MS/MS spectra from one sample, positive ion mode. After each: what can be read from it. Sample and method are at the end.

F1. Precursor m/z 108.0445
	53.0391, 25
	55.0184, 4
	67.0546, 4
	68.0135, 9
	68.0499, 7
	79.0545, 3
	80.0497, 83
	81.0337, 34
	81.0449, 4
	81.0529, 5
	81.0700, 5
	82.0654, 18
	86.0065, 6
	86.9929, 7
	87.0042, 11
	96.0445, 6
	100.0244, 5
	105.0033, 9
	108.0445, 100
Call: The ion is C6H6NO+. tR 4.5 min.
Candidates, with the chance of each: 3-amino-4-hydroxycyclohexa-2,5-dien-1-one, NC1=CC(=O)C=CC1O as [M+H-H2O]+: 0.18; Pyridine-3-carbaldehyde, O=Cc1cccnc1 as [M+H]+: 0.05; not listed: 0.77
Assigned peaks: 53.0391 = C4H5+ loss of C2HNO; 55.0184 = C3H3O+ loss of C3H3N; 68.0135 = C3H2NO+ loss of C3H4; 80.0497 = C5H6N+ loss of CO; 81.0337 = C5H5O+ loss of HCN; 108.0445 = C6H6NO+ precursor

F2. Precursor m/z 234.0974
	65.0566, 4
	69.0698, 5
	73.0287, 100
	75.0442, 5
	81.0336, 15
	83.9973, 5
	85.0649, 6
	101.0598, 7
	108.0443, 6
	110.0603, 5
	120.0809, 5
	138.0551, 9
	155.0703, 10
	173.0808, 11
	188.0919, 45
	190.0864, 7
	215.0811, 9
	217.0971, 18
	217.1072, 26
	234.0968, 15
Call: The ion is C9H16NO6+. tR 4.3 min.
Candidates for C9H15NO6 [M+H]+, with the chance of each: 2-[bis(2-formyloxyethyl)amino]ethyl formate, O=COCCN(CCOC=O)CCOC=O: 0.17; 2-[(1-carboxy-2-methylpropyl)amino]butanedioic acid, CC(C)C(NC(CC(=O)O)C(=O)O)C(=O)O: 0.04; 2-[[(1S)-1-carboxyethyl]amino]hexanedioic acid, CC(NC(CCCC(=O)O)C(=O)O)C(=O)O: 0.03; not listed: 0.76
Assigned peaks: 69.0698 = C5H9+; 73.0287 = C3H5O2+; 75.0442 = C3H7O2+; 81.0336 = C5H5O+; 85.0649 = C5H9O+; 101.0598 = C5H9O2+; 108.0443 = C6H6NO+; 110.0603 = C6H8NO+; 120.0809 = C8H10N+; 138.0551 = C7H8NO2+ loss of C2H8O4; 155.0703 = C8H11O3+ loss of CH5NO3; 173.0808 = C8H13O4+ loss of CH3NO2; 188.0919 = C8H14NO4+ loss of CH2O2; 234.0968 = C9H16NO6+ precursor

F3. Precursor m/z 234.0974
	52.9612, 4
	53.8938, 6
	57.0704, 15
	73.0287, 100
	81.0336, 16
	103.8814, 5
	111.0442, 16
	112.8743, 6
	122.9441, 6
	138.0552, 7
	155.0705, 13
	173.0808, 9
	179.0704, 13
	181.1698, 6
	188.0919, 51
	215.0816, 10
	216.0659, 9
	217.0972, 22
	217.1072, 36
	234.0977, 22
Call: The ion is C9H16NO6+. tR 4.5 min.
Candidates for C9H15NO6 [M+H]+, with the chance of each: 2-[bis(2-formyloxyethyl)amino]ethyl formate, O=COCCN(CCOC=O)CCOC=O: 0.17; 2-[(1-carboxy-2-methylpropyl)amino]butanedioic acid, CC(C)C(NC(CC(=O)O)C(=O)O)C(=O)O: 0.04; 2-[[(1S)-1-carboxyethyl]amino]hexanedioic acid, CC(NC(CCCC(=O)O)C(=O)O)C(=O)O: 0.03; not listed: 0.76
Assigned peaks: 57.0704 = C4H9+; 73.0287 = C3H5O2+; 81.0336 = C5H5O+; 111.0442 = C6H7O2+; 138.0552 = C7H8NO2+ loss of C2H8O4; 155.0705 = C8H11O3+ loss of CH5NO3; 173.0808 = C8H13O4+ loss of CH3NO2; 188.0919 = C8H14NO4+ loss of CH2O2; 234.0977 = C9H16NO6+ precursor

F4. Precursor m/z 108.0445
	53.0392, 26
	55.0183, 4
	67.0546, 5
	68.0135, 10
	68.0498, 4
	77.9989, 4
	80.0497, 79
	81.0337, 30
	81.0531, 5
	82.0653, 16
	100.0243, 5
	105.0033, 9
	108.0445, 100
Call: The ion is C6H6NO+. tR 4.3 min.
Candidates, with the chance of each: 3-amino-4-hydroxycyclohexa-2,5-dien-1-one, NC1=CC(=O)C=CC1O as [M+H-H2O]+: 0.18; Pyridine-3-carbaldehyde, O=Cc1cccnc1 as [M+H]+: 0.05; not listed: 0.77
Assigned peaks: 53.0392 = C4H5+ loss of C2HNO; 55.0183 = C3H3O+ loss of C3H3N; 68.0135 = C3H2NO+ loss of C3H4; 80.0497 = C5H6N+ loss of CO; 81.0337 = C5H5O+ loss of HCN; 108.0445 = C6H6NO+ precursor

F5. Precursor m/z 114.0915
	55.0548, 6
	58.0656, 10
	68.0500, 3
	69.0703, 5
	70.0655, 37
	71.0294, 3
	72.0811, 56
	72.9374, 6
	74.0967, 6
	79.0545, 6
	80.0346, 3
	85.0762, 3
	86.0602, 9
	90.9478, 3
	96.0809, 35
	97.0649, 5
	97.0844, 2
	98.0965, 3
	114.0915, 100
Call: The ion is C6H12NO+. tR 4.2 min.
Assigned peaks: 55.0548 = C4H7+ loss of C2H5NO; 58.0656 = C3H8N+ loss of C3H4O; 68.0500 = C4H6N+ loss of C2H6O; 69.0703 = C5H9+ loss of CH3NO; 70.0655 = C4H8N+ loss of C2H4O; 72.0811 = C4H10N+ loss of C2H2O; 79.0545 = C6H7+ loss of H2O + NH3; 86.0602 = C4H8NO+ loss of C2H4; 96.0809 = C6H10N+ loss of H2O; 97.0649 = C6H9O+ loss of NH3; 114.0915 = C6H12NO+ precursor

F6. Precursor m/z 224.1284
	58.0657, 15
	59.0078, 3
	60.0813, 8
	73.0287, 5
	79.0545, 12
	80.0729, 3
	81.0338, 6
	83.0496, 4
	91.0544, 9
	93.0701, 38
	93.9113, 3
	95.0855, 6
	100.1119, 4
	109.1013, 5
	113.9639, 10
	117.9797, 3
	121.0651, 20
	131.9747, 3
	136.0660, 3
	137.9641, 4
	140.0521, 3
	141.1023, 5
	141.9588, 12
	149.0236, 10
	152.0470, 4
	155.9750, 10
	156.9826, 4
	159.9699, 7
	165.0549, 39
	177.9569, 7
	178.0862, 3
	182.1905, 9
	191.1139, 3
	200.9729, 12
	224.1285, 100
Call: The ion is C12H18NO3+. tR 4.3 min.
Assigned peaks: 58.0657 = C3H8N+; 60.0813 = C3H10N+; 73.0287 = C3H5O2+; 79.0545 = C6H7+; 81.0338 = C5H5O+; 83.0496 = C5H7O+; 91.0544 = C7H7+; 93.0701 = C7H9+; 95.0855 = C7H11+; 100.1119 = C6H14N+; 109.1013 = C8H13+; 121.0651 = C8H9O+; 165.0549 = C9H9O3+ loss of C3H9N; 178.0862 = C10H12NO2+ loss of C2H6O; 224.1285 = C12H18NO3+ precursor

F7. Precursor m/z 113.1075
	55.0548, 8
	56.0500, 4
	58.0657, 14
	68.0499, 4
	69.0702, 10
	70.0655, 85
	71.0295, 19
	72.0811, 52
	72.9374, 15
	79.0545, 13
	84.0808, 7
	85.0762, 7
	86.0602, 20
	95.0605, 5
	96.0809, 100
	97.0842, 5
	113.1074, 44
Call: The ion is C6H13N2+. tR 4.4 min.
Assigned peaks: 55.0548 = C4H7+ loss of C2H6N2; 56.0500 = C3H6N+ loss of C3H7N; 58.0657 = C3H8N+ loss of C3H5N; 68.0499 = C4H6N+ loss of C2H7N; 69.0702 = C5H9+ loss of CH4N2; 70.0655 = C4H8N+ loss of C2H5N; 72.0811 = C4H10N+ loss of C2H3N; 84.0808 = C5H10N+ loss of CH3N; 85.0762 = C4H9N2+ loss of C2H4; 96.0809 = C6H10N+ loss of NH3; 113.1074 = C6H13N2+ precursor

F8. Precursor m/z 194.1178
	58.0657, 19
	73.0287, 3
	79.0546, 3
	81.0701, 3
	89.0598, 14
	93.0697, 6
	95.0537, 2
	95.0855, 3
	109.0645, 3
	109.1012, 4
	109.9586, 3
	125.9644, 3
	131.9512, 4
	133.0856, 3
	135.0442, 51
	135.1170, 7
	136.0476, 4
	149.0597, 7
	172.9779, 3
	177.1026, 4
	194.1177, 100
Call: The ion is C11H16NO2+. tR 4.1 min.
Candidates for C11H16NO2 [M]+, with the chance of each: (4-carboxyphenyl)methyl-trimethylazanium, C[N+](C)(C)Cc1ccc(C(=O)O)cc1: 0.15; not listed: 0.85
Assigned peaks: 58.0657 = C3H8N+; 73.0287 = C3H5O2+; 79.0546 = C6H7+; 81.0701 = C6H9+; 93.0697 = C7H9+; 95.0855 = C7H11+ loss of C4H5NO2; 109.0645 = C7H9O+ loss of C4H7NO; 109.1012 = C8H13+ loss of C3H3NO2; 135.0442 = C8H7O2+ loss of C3H9N; 135.1170 = C10H15+ loss of CHNO2; 149.0597 = C9H9O2+ loss of C2H7N; 194.1177 = C11H16NO2+ precursor

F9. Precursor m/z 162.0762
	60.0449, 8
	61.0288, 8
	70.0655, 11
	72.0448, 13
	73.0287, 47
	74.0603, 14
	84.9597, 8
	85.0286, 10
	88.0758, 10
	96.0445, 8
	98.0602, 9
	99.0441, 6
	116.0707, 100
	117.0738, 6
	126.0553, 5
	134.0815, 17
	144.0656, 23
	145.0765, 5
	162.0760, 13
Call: The ion is C6H12NO4+. tR 4.3 min.
Assigned peaks: 60.0449 = C2H6NO+; 61.0288 = C2H5O2+; 70.0655 = C4H8N+ loss of C2H4O4; 72.0448 = C3H6NO+ loss of C3H6O3; 73.0287 = C3H5O2+ loss of C3H7NO2; 74.0603 = C3H8NO+ loss of C3H4O3; 85.0286 = C4H5O2+ loss of C2H7NO2; 88.0758 = C4H10NO+ loss of C2H2O3; 96.0445 = C5H6NO+ loss of CH6O3; 98.0602 = C5H8NO+ loss of CH2O2 + H2O; 99.0441 = C5H7O2+ loss of CH5NO2; 116.0707 = C5H10NO2+ loss of CH2O2; 126.0553 = C6H8NO2+ loss of 2 H2O; 134.0815 = C5H12NO3+ loss of CO; 144.0656 = C6H10NO3+ loss of H2O; 162.0760 = C6H12NO4+ precursor

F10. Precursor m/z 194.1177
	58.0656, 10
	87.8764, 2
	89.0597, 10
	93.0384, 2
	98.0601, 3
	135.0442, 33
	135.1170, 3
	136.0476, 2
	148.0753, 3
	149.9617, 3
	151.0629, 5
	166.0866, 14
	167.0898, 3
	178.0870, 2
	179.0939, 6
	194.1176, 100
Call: The ion is C11H16NO2+. tR 4.5 min.
Candidates, with the chance of each: Ethyl 4-(dimethylamino)benzoate, CCOC(=O)c1ccc(N(C)C)cc1 as [M+H]+: 0.06; C[N+](C)(C)C=Cc1ccc(O)c(O)c1 as [M]+ (in silico): 0.04; C[N+](C)(C)CC(=O)c1ccc(O)cc1 as [M]+ (in silico): 0.04; not listed: 0.86
Assigned peaks: 58.0656 = C3H8N+; 98.0601 = C5H8NO+ loss of C6H8O; 135.0442 = C8H7O2+ loss of C3H9N; 135.1170 = C10H15+ loss of CHNO2; 148.0753 = C9H10NO+ loss of C2H6O; 151.0629 = C8H9NO2+•; 166.0866 = C9H12NO2+ loss of C2H4; 178.0870 = C10H12NO2+ loss of CH4; 179.0939 = C10H13NO2+•; 194.1176 = C11H16NO2+ precursor

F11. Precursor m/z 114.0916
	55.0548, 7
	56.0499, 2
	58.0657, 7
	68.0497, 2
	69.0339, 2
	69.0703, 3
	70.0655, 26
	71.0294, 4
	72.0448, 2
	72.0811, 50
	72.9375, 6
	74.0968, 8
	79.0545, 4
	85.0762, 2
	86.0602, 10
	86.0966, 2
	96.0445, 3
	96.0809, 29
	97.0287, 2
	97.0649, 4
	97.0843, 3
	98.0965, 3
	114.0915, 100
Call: The ion is C6H12NO+. tR 4.4 min.
Assigned peaks: 55.0548 = C4H7+ loss of C2H5NO; 56.0499 = C3H6N+ loss of C3H6O; 58.0657 = C3H8N+ loss of C3H4O; 68.0497 = C4H6N+ loss of C2H6O; 69.0339 = C4H5O+ loss of C2H7N; 69.0703 = C5H9+ loss of CH3NO; 70.0655 = C4H8N+ loss of C2H4O; 72.0448 = C3H6NO+ loss of C3H6; 72.0811 = C4H10N+ loss of C2H2O; 79.0545 = C6H7+ loss of H2O + NH3; 86.0602 = C4H8NO+ loss of C2H4; 86.0966 = C5H12N+ loss of CO; 96.0809 = C6H10N+ loss of H2O; 97.0649 = C6H9O+ loss of NH3; 114.0915 = C6H12NO+ precursor

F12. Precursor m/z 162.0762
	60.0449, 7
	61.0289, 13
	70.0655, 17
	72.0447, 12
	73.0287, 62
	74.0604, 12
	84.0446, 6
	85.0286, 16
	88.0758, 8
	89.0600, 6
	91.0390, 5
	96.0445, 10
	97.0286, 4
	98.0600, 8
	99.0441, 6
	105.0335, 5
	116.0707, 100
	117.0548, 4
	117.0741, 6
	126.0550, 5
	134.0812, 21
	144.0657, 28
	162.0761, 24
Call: The ion is C6H12NO4+. tR 4.4 min.
Assigned peaks: 60.0449 = C2H6NO+; 61.0289 = C2H5O2+; 70.0655 = C4H8N+ loss of C2H4O4; 72.0447 = C3H6NO+ loss of C3H6O3; 73.0287 = C3H5O2+ loss of C3H7NO2; 74.0604 = C3H8NO+ loss of C3H4O3; 84.0446 = C4H6NO+ loss of C2H6O3; 85.0286 = C4H5O2+ loss of C2H7NO2; 88.0758 = C4H10NO+ loss of C2H2O3; 89.0600 = C4H9O2+ loss of C2H3NO2; 91.0390 = C3H7O3+ loss of C3H5NO; 96.0445 = C5H6NO+ loss of CH6O3; 97.0286 = C5H5O2+ loss of CH7NO2; 98.0600 = C5H8NO+ loss of CH2O2 + H2O; 99.0441 = C5H7O2+ loss of CH5NO2; 116.0707 = C5H10NO2+ loss of CH2O2; 117.0548 = C5H9O3+ loss of CH3NO; 126.0550 = C6H8NO2+ loss of 2 H2O; 134.0812 = C5H12NO3+ loss of CO; 144.0657 = C6H10NO3+ loss of H2O; 162.0761 = C6H12NO4+ precursor

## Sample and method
Organism or sample type: Homo sapiens
Instrument: Q Exactive
Material: human milk
